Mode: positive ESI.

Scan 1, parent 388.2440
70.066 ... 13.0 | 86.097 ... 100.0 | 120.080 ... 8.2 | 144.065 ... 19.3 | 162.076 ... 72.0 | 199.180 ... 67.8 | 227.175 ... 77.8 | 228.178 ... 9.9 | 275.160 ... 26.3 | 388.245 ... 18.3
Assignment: C18H34N3O6+; most likely C18H33N3O6 as [M+H]+. No structure assigned. (p = 0.99). Retention time: 265 s.
Peaks: 70.066: C4H8N+ | 86.097: C5H12N+ | 120.080: C8H10N+ | 144.065: C6H10NO3+ | 162.076: C6H12NO4+ | 199.180: C11H23N2O+ | 227.175: C12H23N2O2+ | 275.160: C12H23N2O5+ | 388.245: precursor

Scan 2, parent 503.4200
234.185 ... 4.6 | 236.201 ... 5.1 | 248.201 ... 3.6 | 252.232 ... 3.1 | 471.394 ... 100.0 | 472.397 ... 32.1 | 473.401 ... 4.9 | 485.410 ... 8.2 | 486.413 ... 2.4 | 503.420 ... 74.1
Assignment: C31H55N2O3+; most likely C31H54N2O3 as [M+H]+. No structure assigned. (p = 0.91). Retention time: 273 s.
Peaks: 234.185: C15H24NO+ | 236.201: C15H26NO+ | 471.394: C30H51N2O2+ | 485.410: C31H53N2O2+ | 503.420: precursor

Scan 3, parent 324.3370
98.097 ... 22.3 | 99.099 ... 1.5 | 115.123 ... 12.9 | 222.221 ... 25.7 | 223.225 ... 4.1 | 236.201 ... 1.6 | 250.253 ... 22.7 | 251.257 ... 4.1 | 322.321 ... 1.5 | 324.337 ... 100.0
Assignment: C20H42N3+; most likely C20H41N3 as [M+H]+. No structure assigned. Class: Organonitrogen compounds. (p = 0.96). Retention time: 279 s.
Candidates for C20H41N3 [M+H]+, with the chance of each: NCCCNCCCN1CCCCC=CCCCCCCCC1 (0.43) | none of these (0.57)
Peaks: 98.097: C6H12N+ | 115.123: C6H15N2+ | 222.221: C15H28N+ | 250.253: C17H32N+ | 324.337: precursor

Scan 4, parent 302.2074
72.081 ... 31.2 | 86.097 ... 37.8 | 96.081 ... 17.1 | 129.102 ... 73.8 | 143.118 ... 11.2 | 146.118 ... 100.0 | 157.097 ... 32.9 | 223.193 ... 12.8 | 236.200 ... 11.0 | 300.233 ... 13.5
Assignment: C14H28N3O4+; most likely C14H27N3O4 as [M+H]+. No structure assigned. (p = 0.94). Retention time: 285 s.
Peaks: 72.081: C4H10N+ | 86.097: C5H12N+ | 96.081: C6H10N+ | 129.102: C6H13N2O+ | 143.118: C7H15N2O+ | 146.118: C7H16NO2+ | 157.097: C7H13N2O2+

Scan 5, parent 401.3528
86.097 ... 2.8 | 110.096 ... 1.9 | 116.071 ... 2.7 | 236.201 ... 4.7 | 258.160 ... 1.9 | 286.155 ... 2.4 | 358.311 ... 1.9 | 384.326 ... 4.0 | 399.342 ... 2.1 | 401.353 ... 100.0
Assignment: Tentative composition C26H45N2O+. (p = 0.59). Retention time: 287 s.
Peaks: 86.097: C5H12N+ | 110.096: C7H12N+ | 236.201: C15H26NO+ | 358.311: C24H40NO+ | 384.326: C26H42NO+ | 401.353: precursor

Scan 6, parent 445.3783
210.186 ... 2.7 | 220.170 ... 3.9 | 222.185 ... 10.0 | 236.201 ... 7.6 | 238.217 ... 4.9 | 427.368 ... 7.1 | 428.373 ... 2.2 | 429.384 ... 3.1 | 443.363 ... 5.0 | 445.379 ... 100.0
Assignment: Composition C28H49N2O2+; not identified further. (p = 0.97). Retention time: 297 s.
Peaks: 210.186: C13H24NO+ | 220.170: C14H22NO+ | 222.185: C14H24NO+ | 236.201: C15H26NO+ | 238.217: C15H28NO+ | 427.368: C28H47N2O+ | 445.379: precursor

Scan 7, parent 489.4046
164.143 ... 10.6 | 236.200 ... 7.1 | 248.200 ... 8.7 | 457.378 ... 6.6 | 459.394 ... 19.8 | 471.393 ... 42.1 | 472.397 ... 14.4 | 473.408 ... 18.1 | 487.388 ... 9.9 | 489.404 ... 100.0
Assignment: C30H53N2O3+; most likely C30H52N2O3 as [M+H]+. No structure assigned. (p = 0.87). Retention time: 310 s.
Peaks: 164.143: C11H18N+ | 236.200: C15H26NO+ | 248.200: C16H26NO+ | 457.378: C29H49N2O2+ | 459.394: C29H51N2O2+ | 471.393: C30H51N2O2+ | 489.404: precursor

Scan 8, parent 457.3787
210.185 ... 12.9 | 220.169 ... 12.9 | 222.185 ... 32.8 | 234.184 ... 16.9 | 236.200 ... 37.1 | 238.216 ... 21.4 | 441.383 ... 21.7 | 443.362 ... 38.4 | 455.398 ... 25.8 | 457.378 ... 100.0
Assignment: Tentative composition C29H49N2O2+. (p = 0.72). Retention time: 327 s.
Peaks: 210.185: C13H24NO+ | 220.169: C14H22NO+ | 222.185: C14H24NO+ | 234.184: C15H24NO+ | 236.200: C15H26NO+ | 238.216: C15H28NO+ | 443.362: C28H47N2O2+ | 457.378: precursor

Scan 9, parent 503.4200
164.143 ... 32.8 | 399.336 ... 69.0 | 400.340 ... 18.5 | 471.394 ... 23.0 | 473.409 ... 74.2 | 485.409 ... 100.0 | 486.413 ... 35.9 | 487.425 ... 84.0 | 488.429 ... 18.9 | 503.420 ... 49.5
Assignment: C31H55N2O3+; most likely C31H54N2O3 as [M+H]+. No structure assigned. (p = 0.86). Retention time: 327 s.
Peaks: 164.143: C11H18N+ | 399.336: C26H43N2O+ | 471.394: C30H51N2O2+ | 473.409: C30H53N2O2+ | 485.409: C31H53N2O2+ | 503.420: precursor

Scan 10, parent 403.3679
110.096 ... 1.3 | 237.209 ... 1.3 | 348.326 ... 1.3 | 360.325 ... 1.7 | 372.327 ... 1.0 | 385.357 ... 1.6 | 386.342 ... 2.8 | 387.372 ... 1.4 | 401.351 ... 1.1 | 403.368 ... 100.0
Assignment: C26H47N2O+; most likely C26H46N2O as [M+H]+. No structure assigned. (p = 0.84). Retention time: 327 s.
Peaks: 110.096: C7H12N+ | 348.326: C23H42NO+ | 360.325: C24H42NO+ | 372.327: C25H42NO+ | 385.357: C26H45N2+ | 386.342: C26H44NO+ | 403.368: precursor

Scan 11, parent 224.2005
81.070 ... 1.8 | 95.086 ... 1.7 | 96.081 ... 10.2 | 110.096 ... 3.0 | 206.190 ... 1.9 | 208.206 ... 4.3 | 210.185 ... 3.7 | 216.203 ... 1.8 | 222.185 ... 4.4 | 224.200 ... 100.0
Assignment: Composition C14H26NO+; not identified further. (p = 0.99). Retention time: 328 s.
Peaks: 81.070: C6H9+ | 95.086: C7H11+ | 96.081: C6H10N+ | 110.096: C7H12N+ | 206.190: C14H24N+ | 210.185: C13H24NO+ | 224.200: precursor

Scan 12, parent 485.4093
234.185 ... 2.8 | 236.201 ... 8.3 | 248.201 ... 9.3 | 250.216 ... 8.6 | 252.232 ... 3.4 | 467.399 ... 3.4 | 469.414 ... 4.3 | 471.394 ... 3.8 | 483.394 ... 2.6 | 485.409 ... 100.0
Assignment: Composition C31H53N2O2+; not identified further. (p = 0.97). Retention time: 329 s.
Peaks: 234.185: C15H24NO+ | 236.201: C15H26NO+ | 248.201: C16H26NO+ | 250.216: C16H28NO+ | 252.232: C16H30NO+ | 467.399: C31H51N2O+ | 471.394: C30H51N2O2+ | 485.409: precursor

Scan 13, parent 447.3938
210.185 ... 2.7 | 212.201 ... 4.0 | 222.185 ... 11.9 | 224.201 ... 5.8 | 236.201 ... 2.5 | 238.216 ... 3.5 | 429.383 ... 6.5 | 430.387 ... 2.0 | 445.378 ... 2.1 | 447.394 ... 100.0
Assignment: Composition C28H51N2O2+; not identified further. (p = 1.00). Retention time: 331 s.
Peaks: 210.185: C13H24NO+ | 212.201: C13H26NO+ | 222.185: C14H24NO+ | 224.201: C14H26NO+ | 236.201: C15H26NO+ | 238.216: C15H28NO+ | 429.383: C28H49N2O+ | 447.394: precursor

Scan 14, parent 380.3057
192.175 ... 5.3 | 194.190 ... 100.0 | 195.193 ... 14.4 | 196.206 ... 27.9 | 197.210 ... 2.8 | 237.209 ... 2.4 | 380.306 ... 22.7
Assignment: Composition C25H38N3+; not identified further. Another ion of the same compound would help confirm this. (p = 0.96). Retention time: 336 s.
Peaks: 192.175: C13H22N+ | 194.190: C13H24N+ | 196.206: C13H26N+ | 380.306: precursor

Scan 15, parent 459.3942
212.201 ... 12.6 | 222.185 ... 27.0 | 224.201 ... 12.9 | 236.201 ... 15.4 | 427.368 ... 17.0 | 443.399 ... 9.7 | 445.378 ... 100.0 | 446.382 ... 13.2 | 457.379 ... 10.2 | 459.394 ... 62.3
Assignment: C29H51N2O2+; most likely C29H50N2O2 as [M+H]+. No structure assigned. (p = 0.95). Retention time: 340 s.
Peaks: 212.201: C13H26NO+ | 222.185: C14H24NO+ | 224.201: C14H26NO+ | 236.201: C15H26NO+ | 427.368: C28H47N2O+ | 445.378: C28H49N2O2+ | 459.394: precursor

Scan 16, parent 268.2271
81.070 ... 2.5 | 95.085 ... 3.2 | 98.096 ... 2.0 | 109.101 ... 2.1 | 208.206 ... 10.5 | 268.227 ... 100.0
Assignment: Composition C16H30NO2+; not identified further. (p = 0.99). Retention time: 355 s.
Peaks: 81.070: C6H9+ | 95.085: C7H11+ | 98.096: C6H12N+ | 109.101: C8H13+ | 208.206: C14H26N+ | 268.227: precursor

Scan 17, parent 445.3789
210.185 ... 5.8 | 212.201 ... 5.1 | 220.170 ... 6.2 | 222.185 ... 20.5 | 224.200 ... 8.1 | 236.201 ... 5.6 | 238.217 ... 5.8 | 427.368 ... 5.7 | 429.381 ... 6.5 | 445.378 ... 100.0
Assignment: Tentative composition C28H49N2O2+. Possibly formed in the source. (p = 0.84). Retention time: 363 s.
Peaks: 210.185: C13H24NO+ | 212.201: C13H26NO+ | 220.170: C14H22NO+ | 222.185: C14H24NO+ | 224.200: C14H26NO+ | 236.201: C15H26NO+ | 238.217: C15H28NO+ | 427.368: C28H47N2O+ | 445.378: precursor

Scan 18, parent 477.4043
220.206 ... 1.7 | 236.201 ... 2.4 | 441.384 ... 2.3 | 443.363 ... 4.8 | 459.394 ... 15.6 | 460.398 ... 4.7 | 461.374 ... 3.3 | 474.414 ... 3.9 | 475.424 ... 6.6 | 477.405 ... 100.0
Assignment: C29H53N2O3+; most likely C29H52N2O3 as [M+H]+. No structure assigned. (p = 0.98). Retention time: 364 s.
Peaks: 220.206: C15H26N+ | 236.201: C15H26NO+ | 441.384: C29H49N2O+ | 443.363: C28H47N2O2+ | 459.394: C29H51N2O2+ | 461.374: C28H49N2O3+ | 477.405: precursor

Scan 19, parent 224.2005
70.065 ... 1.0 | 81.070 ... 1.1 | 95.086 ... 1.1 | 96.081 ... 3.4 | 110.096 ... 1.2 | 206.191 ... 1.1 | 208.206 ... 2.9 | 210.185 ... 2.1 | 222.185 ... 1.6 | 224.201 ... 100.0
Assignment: Composition C14H26NO+; not identified further. (p = 0.99). Retention time: 364 s.
Peaks: 70.065: C4H8N+ | 81.070: C6H9+ | 95.086: C7H11+ | 96.081: C6H10N+ | 110.096: C7H12N+ | 206.191: C14H24N+ | 210.185: C13H24NO+ | 224.201: precursor

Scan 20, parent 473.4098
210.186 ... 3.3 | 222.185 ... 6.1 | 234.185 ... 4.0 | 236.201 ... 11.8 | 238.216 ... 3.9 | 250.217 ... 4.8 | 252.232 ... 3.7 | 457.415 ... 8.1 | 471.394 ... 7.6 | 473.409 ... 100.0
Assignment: C30H53N2O2+; most likely C30H52N2O2 as [M+H]+. No structure assigned. (p = 0.93). Retention time: 366 s.
Candidates for C30H52N2O2 [M+H]+, with the chance of each: CC1CN2CCCC3CCCCCCC4OC5C(CCCCCC(C1=O)C32)CCCN5CC4C (0.26) | none of these (0.74)
Peaks: 210.186: C13H24NO+ | 222.185: C14H24NO+ | 234.185: C15H24NO+ | 236.201: C15H26NO+ | 238.216: C15H28NO+ | 250.217: C16H28NO+ | 252.232: C16H30NO+ | 473.409: precursor

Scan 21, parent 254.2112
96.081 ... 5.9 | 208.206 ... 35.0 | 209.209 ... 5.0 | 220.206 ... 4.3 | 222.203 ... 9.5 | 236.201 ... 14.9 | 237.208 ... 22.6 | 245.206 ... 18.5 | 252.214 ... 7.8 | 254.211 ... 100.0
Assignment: Composition C15H28NO2+; not identified further. (p = 1.00). Retention time: 367 s.
Peaks: 96.081: C6H10N+ | 208.206: C14H26N+ | 236.201: C15H26NO+ | 254.211: precursor

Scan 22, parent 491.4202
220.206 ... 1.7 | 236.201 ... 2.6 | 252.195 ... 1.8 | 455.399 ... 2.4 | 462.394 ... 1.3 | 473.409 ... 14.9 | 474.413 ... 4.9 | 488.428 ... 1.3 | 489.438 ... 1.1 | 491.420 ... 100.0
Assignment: C30H55N2O3+; most likely C30H54N2O3 as [M+H]+. No structure assigned. (p = 0.99). Retention time: 367 s.
Peaks: 220.206: C15H26N+ | 236.201: C15H26NO+ | 252.195: C15H26NO2+ | 455.399: C30H51N2O+ | 462.394: C29H52NO3+ | 473.409: C30H53N2O2+ | 491.420: precursor

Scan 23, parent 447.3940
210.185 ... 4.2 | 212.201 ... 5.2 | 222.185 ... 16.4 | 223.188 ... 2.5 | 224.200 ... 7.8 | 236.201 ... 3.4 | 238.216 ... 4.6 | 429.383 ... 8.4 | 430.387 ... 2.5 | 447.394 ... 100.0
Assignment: Composition C28H51N2O2+; not identified further. (p = 1.00). Retention time: 374 s.
Peaks: 210.185: C13H24NO+ | 212.201: C13H26NO+ | 222.185: C14H24NO+ | 224.200: C14H26NO+ | 236.201: C15H26NO+ | 238.216: C15H28NO+ | 429.383: C28H49N2O+ | 447.394: precursor

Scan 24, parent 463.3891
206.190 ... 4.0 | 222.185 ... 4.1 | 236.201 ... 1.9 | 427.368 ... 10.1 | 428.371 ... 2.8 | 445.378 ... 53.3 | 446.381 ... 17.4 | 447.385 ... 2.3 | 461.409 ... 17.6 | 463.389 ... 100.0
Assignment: C28H51N2O3+; most likely C28H50N2O3 as [M+H]+. No structure assigned. (p = 0.96). Retention time: 379 s.
Candidates for C28H50N2O3 [M+H]+, with the chance of each: xestospongin B, OC12CCCCCCC3CCN4CCCC(CCCCCCC5CCN(CCC1)C2O5)C4O3 (0.30) | hydroxyxestospongin A, OC1CC2CCCCCCC3CCN4CCCC(CCCCCCC5CCN(C1)C2O5)C4O3 (0.04) | none of these (0.66)
Peaks: 206.190: C14H24N+ | 222.185: C14H24NO+ | 427.368: C28H47N2O+ | 445.378: C28H49N2O2+ | 463.389: precursor

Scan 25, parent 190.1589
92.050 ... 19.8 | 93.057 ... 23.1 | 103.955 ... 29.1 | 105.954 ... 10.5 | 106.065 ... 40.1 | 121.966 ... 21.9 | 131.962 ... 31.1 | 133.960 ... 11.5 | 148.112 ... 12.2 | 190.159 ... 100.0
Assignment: Composition C13H20N+; not identified further. Class: Pyridines and derivatives. (p = 0.99). Retention time: 383 s.
Candidates for C13H19N [M+H]+, with the chance of each: 3-oct-7-enylpyridine, C=CCCCCCCc1cccnc1 (0.30) | 2-oct-7-enylpyridine, C=CCCCCCCc1ccccn1 (0.07) | 3-(5-cyclopropylpentyl)pyridine, c1cncc(CCCCCC2CC2)c1 (0.03) | none of these (0.60)
Peaks: 92.050: C6H6N+ | 106.065: C7H8N+ | 148.112: C10H14N+ | 190.159: precursor

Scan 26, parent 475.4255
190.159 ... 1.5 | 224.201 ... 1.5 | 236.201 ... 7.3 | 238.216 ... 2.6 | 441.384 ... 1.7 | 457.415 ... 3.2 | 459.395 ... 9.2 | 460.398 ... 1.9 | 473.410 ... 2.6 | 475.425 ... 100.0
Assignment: C30H55N2O2+; most likely C30H54N2O2 as [M+H]+. No structure assigned. (p = 0.82). Retention time: 389 s.
Peaks: 190.159: C13H20N+ | 224.201: C14H26NO+ | 236.201: C15H26NO+ | 238.216: C15H28NO+ | 441.384: C29H49N2O+ | 457.415: C30H53N2O+ | 459.395: C29H51N2O2+ | 475.425: precursor

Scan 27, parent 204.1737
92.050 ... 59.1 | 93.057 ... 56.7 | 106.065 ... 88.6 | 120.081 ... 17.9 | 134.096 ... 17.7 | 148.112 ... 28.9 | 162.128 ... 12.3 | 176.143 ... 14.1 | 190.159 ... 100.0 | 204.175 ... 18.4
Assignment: Composition C14H22N+; not identified further. (p = 0.91). Retention time: 396 s.
Peaks: 92.050: C6H6N+ | 106.065: C7H8N+ | 120.081: C8H10N+ | 134.096: C9H12N+ | 148.112: C10H14N+ | 162.128: C11H16N+ | 176.143: C12H18N+ | 190.159: C13H20N+ | 204.175: precursor

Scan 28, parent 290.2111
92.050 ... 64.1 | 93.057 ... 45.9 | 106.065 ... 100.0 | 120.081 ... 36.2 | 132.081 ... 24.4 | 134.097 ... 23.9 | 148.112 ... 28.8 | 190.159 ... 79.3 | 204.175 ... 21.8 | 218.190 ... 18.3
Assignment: Composition C18H28NO2+; not identified further. (p = 0.99). Retention time: 409 s.
Peaks: 92.050: C6H6N+ | 106.065: C7H8N+ | 120.081: C8H10N+ | 132.081: C9H10N+ | 134.097: C9H12N+ | 148.112: C10H14N+ | 190.159: C13H20N+ | 204.175: C14H22N+ | 218.190: C15H24N+

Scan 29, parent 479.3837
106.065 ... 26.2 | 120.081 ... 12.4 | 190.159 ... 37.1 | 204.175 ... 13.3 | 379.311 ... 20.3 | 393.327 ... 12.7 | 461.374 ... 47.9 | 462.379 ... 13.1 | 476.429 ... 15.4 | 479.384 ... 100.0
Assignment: C28H51N2O4+; most likely C28H50N2O4 as [M+H]+. No structure assigned. (p = 0.95). Retention time: 417 s.
Peaks: 106.065: C7H8N+ | 120.081: C8H10N+ | 190.159: C13H20N+ | 204.175: C14H22N+ | 379.311: C26H39N2+ | 393.327: C27H41N2+ | 461.374: C28H49N2O3+ | 479.384: precursor

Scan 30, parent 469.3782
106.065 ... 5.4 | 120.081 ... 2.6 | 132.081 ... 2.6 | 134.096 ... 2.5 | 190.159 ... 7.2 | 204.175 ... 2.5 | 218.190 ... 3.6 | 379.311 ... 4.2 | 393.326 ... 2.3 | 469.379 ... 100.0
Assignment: Composition C30H49N2O2+; not identified further. (p = 0.95). Retention time: 439 s.
Peaks: 106.065: C7H8N+ | 120.081: C8H10N+ | 132.081: C9H10N+ | 134.096: C9H12N+ | 190.159: C13H20N+ | 204.175: C14H22N+ | 218.190: C15H24N+ | 379.311: C26H39N2+ | 393.326: C27H41N2+ | 469.379: precursor

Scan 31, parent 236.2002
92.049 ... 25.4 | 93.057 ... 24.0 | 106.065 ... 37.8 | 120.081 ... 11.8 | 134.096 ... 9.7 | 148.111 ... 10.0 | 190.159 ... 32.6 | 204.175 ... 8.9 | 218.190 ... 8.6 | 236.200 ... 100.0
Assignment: Composition C15H26NO+; not identified further. (p = 0.99). Retention time: 460 s.
Peaks: 92.049: C6H6N+ | 106.065: C7H8N+ | 120.081: C8H10N+ | 134.096: C9H12N+ | 148.111: C10H14N+ | 190.159: C13H20N+ | 204.175: C14H22N+ | 218.190: C15H24N+ | 236.200: precursor

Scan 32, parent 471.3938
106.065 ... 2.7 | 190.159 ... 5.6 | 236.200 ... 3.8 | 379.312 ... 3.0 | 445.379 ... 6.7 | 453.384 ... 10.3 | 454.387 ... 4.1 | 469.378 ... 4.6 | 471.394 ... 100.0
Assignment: Tentative composition C30H51N2O2+. (p = 0.56). Retention time: 474 s.
Peaks: 106.065: C7H8N+ | 190.159: C13H20N+ | 236.200: C15H26NO+ | 445.379: C28H49N2O2+ | 453.384: C30H49N2O+ | 471.394: precursor

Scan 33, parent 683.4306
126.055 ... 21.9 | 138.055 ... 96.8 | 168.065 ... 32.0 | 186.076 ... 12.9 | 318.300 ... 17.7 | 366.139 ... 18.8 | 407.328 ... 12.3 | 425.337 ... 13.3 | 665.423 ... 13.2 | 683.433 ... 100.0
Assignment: C32H63N2O13+; most likely C32H62N2O13 as [M+H]+. No structure assigned. (p = 0.96). Retention time: 475 s.
Peaks: 126.055: C6H8NO2+ | 138.055: C7H8NO2+ | 168.065: C8H10NO3+ | 186.076: C8H12NO4+ | 318.300: C18H40NO3+ | 366.139: C14H24NO10+ | 665.423: C32H61N2O12+ | 683.433: precursor

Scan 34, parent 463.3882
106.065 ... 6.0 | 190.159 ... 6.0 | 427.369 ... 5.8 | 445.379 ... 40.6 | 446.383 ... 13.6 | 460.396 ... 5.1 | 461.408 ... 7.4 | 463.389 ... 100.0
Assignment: C28H51N2O3+; most likely C28H50N2O3 as [M+H]+. No structure assigned. (p = 0.91). Retention time: 493 s.
Candidates for C28H50N2O3 [M+H]+, with the chance of each: xestospongin B, OC12CCCCCCC3CCN4CCCC(CCCCCCC5CCN(CCC1)C2O5)C4O3 (0.30) | hydroxyxestospongin A, OC1CC2CCCCCCC3CCN4CCCC(CCCCCCC5CCN(C1)C2O5)C4O3 (0.04) | none of these (0.66)
Peaks: 106.065: C7H8N+ | 190.159: C13H20N+ | 427.369: C28H47N2O+ | 445.379: C28H49N2O2+ | 463.389: precursor

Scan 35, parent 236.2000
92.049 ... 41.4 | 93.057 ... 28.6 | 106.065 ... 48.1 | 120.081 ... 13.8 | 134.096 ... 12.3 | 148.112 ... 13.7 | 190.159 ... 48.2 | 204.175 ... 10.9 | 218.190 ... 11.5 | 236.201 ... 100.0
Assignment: C15H26NO+; most likely C15H25NO as [M+H]+. No structure assigned. (p = 0.99). Retention time: 497 s.
Candidates for C15H25NO [M+H]+, with the chance of each: 10-pyridin-3-yldecan-1-ol, OCCCCCCCCCCc1cccnc1 (0.17) | 10-pyridin-2-yldecan-1-ol, OCCCCCCCCCCc1ccccn1 (0.04) | none of these (0.79)
Peaks: 92.049: C6H6N+ | 106.065: C7H8N+ | 120.081: C8H10N+ | 134.096: C9H12N+ | 148.112: C10H14N+ | 190.159: C13H20N+ | 204.175: C14H22N+ | 218.190: C15H24N+ | 236.201: precursor

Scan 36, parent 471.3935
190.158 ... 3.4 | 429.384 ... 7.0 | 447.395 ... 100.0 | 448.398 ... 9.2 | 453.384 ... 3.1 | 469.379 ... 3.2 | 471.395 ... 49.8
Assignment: Best formula C30H50N2O2 as [M+H]+; not identified further. Retention time: 503 s.
Peaks: 429.384: C28H49N2O+ | 471.395: precursor

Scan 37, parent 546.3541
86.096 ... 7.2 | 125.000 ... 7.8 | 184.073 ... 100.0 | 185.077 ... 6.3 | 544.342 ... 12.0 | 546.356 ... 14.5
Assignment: C28H53NO7P+; most likely C28H52NO7P as [M+H]+. No structure assigned. Class: Glycerophospholipids. (p = 0.95). Retention time: 556 s.
Peaks: 86.096: C5H12N+ | 125.000: C2H6O4P+ | 184.073: C5H15NO4P+ | 546.356: precursor

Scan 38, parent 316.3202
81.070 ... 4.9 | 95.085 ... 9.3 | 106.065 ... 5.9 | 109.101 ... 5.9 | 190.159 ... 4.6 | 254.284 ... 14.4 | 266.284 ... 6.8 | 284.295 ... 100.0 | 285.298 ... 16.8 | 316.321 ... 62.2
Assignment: C19H42NO2+; most likely C19H41NO2 as [M+H]+. No structure assigned. (p = 0.99). Retention time: 592 s.
Peaks: 81.070: C6H9+ | 95.085: C7H11+ | 109.101: C8H13+ | 254.284: C17H36N+ | 266.284: C18H36N+ | 284.295: C18H38NO+ | 316.321: precursor

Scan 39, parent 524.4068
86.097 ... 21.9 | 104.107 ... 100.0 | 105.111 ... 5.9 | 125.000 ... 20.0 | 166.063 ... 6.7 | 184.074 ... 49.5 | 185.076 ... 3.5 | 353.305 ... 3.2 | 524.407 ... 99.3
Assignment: C27H59NO6P+; most likely C27H58NO6P as [M+H]+. No structure assigned. (p = 0.92). Retention time: 758 s.
Peaks: 86.097: C5H12N+ | 104.107: C5H14NO+ | 125.000: C2H6O4P+ | 166.063: C5H13NO3P+ | 184.074: C5H15NO4P+ | 524.407: precursor

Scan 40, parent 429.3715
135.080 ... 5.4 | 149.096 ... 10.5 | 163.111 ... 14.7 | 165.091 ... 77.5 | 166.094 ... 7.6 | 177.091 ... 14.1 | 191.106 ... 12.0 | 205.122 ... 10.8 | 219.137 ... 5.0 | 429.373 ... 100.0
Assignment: Tentative composition C29H49O2+. (p = 0.58). Retention time: 1107 s.
Candidates, with the chance of each: Cc1c(C)c2c(c(C)c1O)C=CC(C)(CCCC(C)CCCC(C)CCCC(C)C)O2 as [M+H]+ (0.30) | Tocopherylquinone, CC1=C(C)C(=O)C(CCC(C)(O)CCCC(C)CCCC(C)CCCC(C)C)=C(C)C1=O as [M+H-H2O]+ (0.07) | none of these (0.63)
Peaks: 135.080: C9H11O+ | 149.096: C10H13O+ | 163.111: C11H15O+ | 165.091: C10H13O2+ | 177.091: C11H13O2+ | 191.106: C12H15O2+ | 205.122: C13H17O2+ | 219.137: C14H19O2+ | 429.373: precursor

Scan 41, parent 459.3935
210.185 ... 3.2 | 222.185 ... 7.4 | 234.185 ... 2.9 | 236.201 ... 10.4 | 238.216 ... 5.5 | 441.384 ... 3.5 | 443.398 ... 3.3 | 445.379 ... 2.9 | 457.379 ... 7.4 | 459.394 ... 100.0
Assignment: C29H51N2O2+; most likely C29H50N2O2 as [M+H]+. No structure assigned. (p = 0.98). Retention time: 1302 s.
Peaks: 210.185: C13H24NO+ | 222.185: C14H24NO+ | 234.185: C15H24NO+ | 236.201: C15H26NO+ | 238.216: C15H28NO+ | 441.384: C29H49N2O+ | 445.379: C28H49N2O2+ | 459.394: precursor

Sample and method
Sample origin: Xestospongia (sponge)
Preparation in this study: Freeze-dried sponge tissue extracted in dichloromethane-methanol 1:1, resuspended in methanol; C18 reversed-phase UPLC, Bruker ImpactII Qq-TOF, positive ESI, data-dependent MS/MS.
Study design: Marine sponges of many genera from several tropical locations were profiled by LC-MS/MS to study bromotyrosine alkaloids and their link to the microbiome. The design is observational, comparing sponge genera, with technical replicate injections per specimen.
This injection: method: C18 reversed phase, positive ESI, Bruker ImpactII Qq-TOF; material: frozen sponge tissue; setting: Solomon Islands; extract: dichloromethane-methanol (1:1)
Data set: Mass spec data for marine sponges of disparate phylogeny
